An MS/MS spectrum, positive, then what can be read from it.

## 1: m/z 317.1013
107.0489 ... 8 (C7H7O+)
113.0230 ... 3
137.0595 ... 2
139.0385 ... 4
139.0751 ... 2
149.0593 ... 3
151.0388 ... 4 (C8H7O3+)
151.0753 ... 3
153.0543 ... 100 (C8H9O3+)
154.0574 ... 4
163.0386 ... 5 (C9H7O3+)
167.0698 ... 11 (C9H11O3+)
177.0542 ... 7 (C10H9O3+)
179.0335 ... 6 (C9H7O4+)
239.0695 ... 3
243.1012 ... 11 (C15H15O3+ (C2H2O3 lost))
257.0814 ... 3
267.0645 ... 2
271.0959 ... 9 (C16H15O4+ (CH2O2 lost))
285.0744 ... 4
299.0902 ... 11 (C17H15O5+ (H2O lost))
317.0980 ... 3 (C17H17O6+ precursor)
Result: Composition C17H17O6+; not identified further. Class: Isoflavonoids. Retention time: 9.8 min.

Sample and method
Listed for the study as a whole: Aspergillaceae sp., Meruliaceae sp.
Instrument: Q Exactive Plus
Material: unwetted wood shavings
Extract: 50/50 methanol/water
Study: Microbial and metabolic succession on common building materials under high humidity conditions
Tags: metabolomics, built environment, wood
